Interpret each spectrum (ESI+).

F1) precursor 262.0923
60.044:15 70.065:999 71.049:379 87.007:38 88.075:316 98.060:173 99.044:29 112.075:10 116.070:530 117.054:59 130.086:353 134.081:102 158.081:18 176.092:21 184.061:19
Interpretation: Composition C10H16NO7+; not identified further. Likely class: Carboxylic acids and derivatives. Retention time: 1.7 min.
Annotated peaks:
- 70.065 = C4H8N+
- 71.049 = C4H7O+
- 88.075 = C4H10NO+
- 98.060 = C5H8NO+
- 116.070 = C5H10NO2+
- 117.054 = C5H9O3+
- 130.086 = C6H12NO2+
- 134.081 = C5H12NO3+

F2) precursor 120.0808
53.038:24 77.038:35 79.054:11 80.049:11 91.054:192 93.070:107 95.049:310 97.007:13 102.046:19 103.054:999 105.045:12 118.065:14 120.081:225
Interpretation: Composition C8H10N+; not identified further. Retention time: 1.9 min.
Annotated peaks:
- 91.054 = C7H7+ loss of CH3N
- 93.070 = C7H9+ loss of HCN
- 103.054 = C8H7+ loss of NH3
- 120.081 = C8H10N+ (precursor)

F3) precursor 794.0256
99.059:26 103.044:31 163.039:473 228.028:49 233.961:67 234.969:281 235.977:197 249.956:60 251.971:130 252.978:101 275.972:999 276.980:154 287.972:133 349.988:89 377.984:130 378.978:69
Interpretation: Unknown. Retention time: 2.0 min.

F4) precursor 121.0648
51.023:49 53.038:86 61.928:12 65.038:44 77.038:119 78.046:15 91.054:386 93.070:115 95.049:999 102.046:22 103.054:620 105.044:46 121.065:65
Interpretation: Composition C8H9O+; not identified further. Retention time: 2.1 min.
Annotated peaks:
- 51.023 = C4H3+ loss of C4H6O
- 53.038 = C4H5+ loss of C4H4O
- 65.038 = C5H5+ loss of C3H4O
- 77.038 = C6H5+ loss of C2H4O
- 91.054 = C7H7+ loss of CH2O
- 93.070 = C7H9+ loss of CO
- 95.049 = C6H7O+ loss of C2H2
- 103.054 = C8H7+ loss of H2O
- 121.065 = C8H9O+ (precursor)

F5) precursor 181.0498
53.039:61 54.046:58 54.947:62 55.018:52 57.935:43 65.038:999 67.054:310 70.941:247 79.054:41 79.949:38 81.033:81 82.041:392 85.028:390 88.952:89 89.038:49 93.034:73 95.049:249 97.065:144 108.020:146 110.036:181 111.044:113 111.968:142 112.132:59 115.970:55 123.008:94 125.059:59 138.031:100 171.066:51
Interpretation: Composition C9H9O4+; not identified further. Likely class: Benzene and substituted derivatives. Retention time: 2.1 min.
Annotated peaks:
- 53.039 = C4H5+
- 55.018 = C3H3O+
- 65.038 = C5H5+
- 67.054 = C5H7+
- 79.054 = C6H7+
- 81.033 = C5H5O+
- 85.028 = C4H5O2+ loss of C5H4O2
- 89.038 = C7H5+ loss of C2H4O4
- 93.034 = C6H5O+ loss of C3H4O3
- 95.049 = C6H7O+ loss of C3H2O3
- 97.065 = C6H9O+ loss of C3O3
- 108.020 = C6H4O2+•
- 110.036 = C6H6O2+•
- 111.044 = C6H7O2+ loss of C3H2O2
- 125.059 = C7H9O2+ loss of C2O2
- 138.031 = C7H6O3+•

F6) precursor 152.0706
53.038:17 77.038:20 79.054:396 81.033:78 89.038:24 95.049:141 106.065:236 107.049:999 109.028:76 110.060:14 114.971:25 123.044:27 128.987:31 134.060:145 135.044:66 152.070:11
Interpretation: Composition C8H10NO2+; not identified further. Likely class: Phenols. Retention time: 2.1 min.
Annotated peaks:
- 79.054 = C6H7+ loss of C2H3NO2
- 81.033 = C5H5O+ loss of C3H5NO
- 95.049 = C6H7O+ loss of C2H3NO
- 106.065 = C7H8N+ loss of CH2O2
- 107.049 = C7H7O+ loss of CH3NO
- 109.028 = C6H5O2+ loss of C2H5N
- 134.060 = C8H8NO+ loss of H2O
- 135.044 = C8H7O2+ loss of NH3
- 152.070 = C8H10NO2+ (precursor)
Chance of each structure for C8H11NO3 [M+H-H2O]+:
- 42% Norepinephrine, NCC(O)c1ccc(O)c(O)c1
- 3% 2-(2-amino-1-hydroxyethyl)benzene-1,4-diol, NCC(O)c1cc(O)ccc1O
- 55% other

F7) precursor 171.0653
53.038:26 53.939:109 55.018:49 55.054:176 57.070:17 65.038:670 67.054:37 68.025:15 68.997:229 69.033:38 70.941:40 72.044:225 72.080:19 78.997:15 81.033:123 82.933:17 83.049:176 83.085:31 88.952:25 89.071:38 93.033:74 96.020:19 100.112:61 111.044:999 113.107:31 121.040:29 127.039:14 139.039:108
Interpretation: Likely formula C8H10O4 ([M+H]+, ion C8H11O4+). Retention time: 2.2 min.
Annotated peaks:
- 55.018 = C3H3O+
- 55.054 = C4H7+
- 65.038 = C5H5+
- 68.997 = C3HO2+
- 81.033 = C5H5O+ loss of C3H6O3
- 83.049 = C5H7O+ loss of C3H4O3
- 93.033 = C6H5O+ loss of C2H6O3
- 111.044 = C6H7O2+ loss of C2H4O2
- 139.039 = C7H7O3+ loss of CH4O

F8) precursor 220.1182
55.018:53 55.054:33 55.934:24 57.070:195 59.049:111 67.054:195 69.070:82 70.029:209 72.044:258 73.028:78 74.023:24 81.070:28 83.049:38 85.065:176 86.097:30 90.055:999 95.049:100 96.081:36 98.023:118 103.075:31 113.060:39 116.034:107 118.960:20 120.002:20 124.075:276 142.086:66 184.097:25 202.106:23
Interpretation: Putatively pantothenic acid (C9H17NO5, [M+H]+): C(=O)(NCCC(=O)O)C(O)C(C)(C)CO. Compound class: Organic oxygen compounds / Organooxygen compounds. Retention time: 2.2 min.
Annotated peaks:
- 55.018 = C3H3O+
- 55.054 = C4H7+
- 57.070 = C4H9+
- 59.049 = C3H7O+
- 67.054 = C5H7+
- 69.070 = C5H9+
- 70.029 = C3H4NO+
- 72.044 = C3H6NO+
- 73.028 = C3H5O2+
- 74.023 = C2H4NO2+
- 81.070 = C6H9+
- 83.049 = C5H7O+
- 85.065 = C5H9O+
- 86.097 = C5H12N+
- 90.055 = C3H8NO2+
- 95.049 = C6H7O+
- 96.081 = C6H10N+
- 98.023 = C4H4NO2+
- 103.075 = C5H11O2+ from *C(O)C(C)(C)CO
- 113.060 = C6H9O2+
- 116.034 = C4H6NO3+ from *C(=O)NCCC(=O)O
- 124.075 = C7H10NO+ loss of C2H8O4
- 142.086 = C7H12NO2+ loss of C2H6O3
- 184.097 = C9H14NO3+ loss of 2 H2O

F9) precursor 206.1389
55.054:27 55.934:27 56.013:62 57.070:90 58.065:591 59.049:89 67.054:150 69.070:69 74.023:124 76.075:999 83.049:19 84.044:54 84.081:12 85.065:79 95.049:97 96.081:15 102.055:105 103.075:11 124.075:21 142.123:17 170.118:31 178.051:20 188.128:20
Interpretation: [M+H]+, C9H19NO4, O=C(NCCCO)C(O)C(C)(C)CO, Dexpanthenol [level 2]. Compound class: Lipids and lipid-like molecules > Fatty Acyls. Retention time: 2.2 min.
Annotated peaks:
- 55.054 = C4H7+
- 56.013 = C2H2NO+
- 57.070 = C4H9+
- 58.065 = C3H8N+
- 59.049 = C3H7O+
- 67.054 = C5H7+
- 69.070 = C5H9+
- 74.023 = C2H4NO2+
- 76.075 = C3H10NO+
- 83.049 = C5H7O+
- 84.044 = C4H6NO+
- 85.065 = C5H9O+
- 95.049 = C6H7O+
- 96.081 = C6H10N+
- 102.055 = C4H8NO2+ from *C(=O)NCCCO
- 103.075 = C5H11O2+ from *C(O)C(C)(C)CO
- 124.075 = C7H10NO+ loss of C2H10O3
- 142.123 = C8H16NO+ loss of CH2O2 + H2O
- 170.118 = C9H16NO2+ loss of 2 H2O
- 188.128 = C9H18NO3+ loss of H2O

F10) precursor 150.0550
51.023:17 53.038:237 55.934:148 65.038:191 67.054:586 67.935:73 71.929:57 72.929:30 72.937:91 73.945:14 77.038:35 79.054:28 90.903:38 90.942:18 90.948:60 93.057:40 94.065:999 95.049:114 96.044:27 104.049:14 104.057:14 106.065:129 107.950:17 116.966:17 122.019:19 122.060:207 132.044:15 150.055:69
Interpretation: Composition C8H8NO2+; not identified further. Likely class: Pyridines and derivatives. Retention time: 2.3 min.
Annotated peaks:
- 53.038 = C4H5+ loss of C4H3NO2
- 65.038 = C5H5+ loss of C3H3NO2
- 67.054 = C5H7+ loss of C3HNO2
- 94.065 = C6H8N+ loss of C2O2
- 95.049 = C6H7O+ loss of C2HNO
- 106.065 = C7H8N+ loss of CO2
- 122.060 = C7H8NO+ loss of CO
- 150.055 = C8H8NO2+ (precursor)

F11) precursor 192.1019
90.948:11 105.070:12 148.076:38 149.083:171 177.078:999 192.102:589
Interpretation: Composition C11H14NO2+; not identified further. Retention time: 2.4 min.
Annotated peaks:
- 149.083 = C9H11NO+•
- 177.078 = C10H11NO2+•
- 192.102 = C11H14NO2+ (precursor)

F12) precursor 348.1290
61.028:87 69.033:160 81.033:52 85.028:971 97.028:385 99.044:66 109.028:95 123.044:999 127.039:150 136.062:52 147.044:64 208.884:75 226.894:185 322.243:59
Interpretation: Composition C14H22NO9+; not identified further. Likely class: Organooxygen compounds. Retention time: 2.4 min.
Annotated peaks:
- 61.028 = C2H5O2+
- 69.033 = C4H5O+
- 81.033 = C5H5O+
- 85.028 = C4H5O2+
- 97.028 = C5H5O2+
- 99.044 = C5H7O2+
- 109.028 = C6H5O2+
- 123.044 = C7H7O2+
- 127.039 = C6H7O3+
- 147.044 = C9H7O2+

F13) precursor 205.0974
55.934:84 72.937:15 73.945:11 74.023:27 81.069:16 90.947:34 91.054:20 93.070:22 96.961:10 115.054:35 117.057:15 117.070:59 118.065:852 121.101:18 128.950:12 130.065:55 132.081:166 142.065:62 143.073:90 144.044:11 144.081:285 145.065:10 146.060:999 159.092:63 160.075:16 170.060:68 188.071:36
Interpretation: Putatively Tryptophan (C11H12N2O2, [M+H]+): NC(Cc1c[nH]c2ccccc12)C(=O)O. Compound class: Indoles and derivatives. Retention time: 2.6 min.
Annotated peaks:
- 74.023 = C2H4NO2+
- 91.054 = C7H7+
- 115.054 = C9H7+ loss of C2H6N2O2
- 117.070 = C9H9+ loss of C2H4N2O2
- 118.065 = C8H8N+ from *c1c[nH]c2ccccc12
- 130.065 = C9H8N+ indolylmethyl (quinolinium)
- 132.081 = C9H10N+ from *Cc1c[nH]c2ccccc12
- 142.065 = C10H8N+ loss of CH5NO2
- 144.044 = C9H6NO+ loss of C2H7NO
- 144.081 = C10H10N+ loss of CH3NO2
- 146.060 = C9H8NO+ loss of C2H5NO
- 159.092 = C10H11N2+ tryptophan immonium
- 160.075 = C10H10NO+ loss of CH3NO
- 170.060 = C11H8NO+ loss of H2O + NH3
- 188.071 = C11H10NO2+ loss of NH3

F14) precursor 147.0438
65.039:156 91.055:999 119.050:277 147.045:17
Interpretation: Composition C9H7O2+; not identified further. Retention time: 2.7 min.
Annotated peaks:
- 65.039 = C5H5+ loss of C4H2O2
- 91.055 = C7H7+ loss of C2O2
- 119.050 = C8H7O+ loss of CO
- 147.045 = C9H7O2+ (precursor)

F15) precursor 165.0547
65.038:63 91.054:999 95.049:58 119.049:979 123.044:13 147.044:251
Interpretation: Composition C9H9O3+; not identified further. Likely class: Cinnamic acids and derivatives. Retention time: 2.9 min.
Annotated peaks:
- 65.038 = C5H5+
- 91.054 = C7H7+ loss of C2H2O3
- 95.049 = C6H7O+ loss of C3H2O2
- 119.049 = C8H7O+ loss of CH2O2
- 147.044 = C9H7O2+ loss of H2O

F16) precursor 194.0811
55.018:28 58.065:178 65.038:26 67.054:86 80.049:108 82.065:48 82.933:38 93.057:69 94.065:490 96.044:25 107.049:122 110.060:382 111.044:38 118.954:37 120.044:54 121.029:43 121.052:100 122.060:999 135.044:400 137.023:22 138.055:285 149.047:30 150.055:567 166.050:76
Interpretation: Composition C10H12NO3+; not identified further. Retention time: 3.0 min.
Annotated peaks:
- 58.065 = C3H8N+
- 67.054 = C5H7+
- 80.049 = C5H6N+
- 82.065 = C5H8N+
- 94.065 = C6H8N+
- 107.049 = C7H7O+ loss of C3H5NO2
- 110.060 = C6H8NO+ loss of C4H4O2
- 120.044 = C7H6NO+ loss of C3H6O2
- 121.029 = C7H5O2+ loss of C3H7NO
- 121.052 = C7H7NO+•
- 122.060 = C7H8NO+ loss of C3H4O2
- 135.044 = C8H7O2+ loss of C2H5NO
- 138.055 = C7H8NO2+ loss of C3H4O
- 150.055 = C8H8NO2+ loss of C2H4O
- 166.050 = C8H8NO3+ loss of C2H4

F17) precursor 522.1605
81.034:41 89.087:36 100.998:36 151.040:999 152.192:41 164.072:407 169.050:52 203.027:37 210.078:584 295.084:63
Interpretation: Unassigned. Retention time: 3.1 min.

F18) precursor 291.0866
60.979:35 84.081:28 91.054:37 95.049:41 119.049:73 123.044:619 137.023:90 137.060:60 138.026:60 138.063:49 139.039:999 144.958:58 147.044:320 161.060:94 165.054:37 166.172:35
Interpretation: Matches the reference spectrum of epicatechin. Formula C15H14O6, ion [M+H]+, structure C1c2c(O)cc(O)cc2OC(c2ccc(O)c(O)c2)C1O. Could also be 3`,4,4`,5,7-Pentahydroxyflavan (Oc1cc(O)c2c(c1)OC(c1ccc(O)c(O)c1)CC2O). Compound class: Flavonoids. Retention time: 3.3 min.
Annotated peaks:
- 123.044 = C7H7O2+
- 139.039 = C7H7O3+
- 147.044 = C9H7O2+
- 161.060 = C10H9O2+
- 165.054 = C9H9O3+

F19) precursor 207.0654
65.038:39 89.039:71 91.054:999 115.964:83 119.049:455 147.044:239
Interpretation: Composition C11H11O4+; not identified further. Likely class: Cinnamic acids and derivatives. May be an in-source fragment. Retention time: 3.4 min.
Annotated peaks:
- 89.039 = C7H5+
- 91.054 = C7H7+
- 119.049 = C8H7O+ loss of C3H4O3
- 147.044 = C9H7O2+ loss of C2H4O2

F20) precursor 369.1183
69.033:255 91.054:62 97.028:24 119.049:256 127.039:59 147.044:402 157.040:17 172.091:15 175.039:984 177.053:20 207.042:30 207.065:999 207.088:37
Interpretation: Composition C17H21O9+; not identified further. Retention time: 3.4 min.
Annotated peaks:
- 69.033 = C4H5O+
- 91.054 = C7H7+
- 119.049 = C8H7O+
- 127.039 = C6H7O3+
- 147.044 = C9H7O2+
- 175.039 = C10H7O3+
- 207.065 = C11H11O4+
Chance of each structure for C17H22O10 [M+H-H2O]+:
- 6% COc1cc(C=CC(=O)OC2C(O)C(O)OC(CO)C2O)cc(OC)c1O
- 5% Sinapoylhexoside, COc1cc(C=CC(=O)OC2OC(CO)C(O)C(O)C2O)cc(OC)c1O
- 4% COc1cc(C=CC(=O)OCC2OC(O)C(O)C(O)C2O)cc(OC)c1O
- 85% other

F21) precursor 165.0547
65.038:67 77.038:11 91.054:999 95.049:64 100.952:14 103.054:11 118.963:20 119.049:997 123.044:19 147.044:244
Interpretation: Composition C9H9O3+; not identified further. Likely class: Cinnamic acids and derivatives. Retention time: 3.4 min.
Annotated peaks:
- 65.038 = C5H5+
- 91.054 = C7H7+ loss of C2H2O3
- 95.049 = C6H7O+ loss of C3H2O2
- 119.049 = C8H7O+ loss of CH2O2
- 147.044 = C9H7O2+ loss of H2O

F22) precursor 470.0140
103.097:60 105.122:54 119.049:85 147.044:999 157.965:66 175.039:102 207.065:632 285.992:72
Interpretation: No confident match or formula. Retention time: 3.5 min.

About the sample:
Organism: Piper
MS platform: Orbitrap ID-X
Preparation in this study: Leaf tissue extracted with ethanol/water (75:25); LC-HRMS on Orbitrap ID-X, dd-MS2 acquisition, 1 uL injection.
Extract: ethanol/water 75:25
Method: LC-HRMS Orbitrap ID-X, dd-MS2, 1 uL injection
Material: leaf
Data set: Piper Plants LC-HRMS Screening
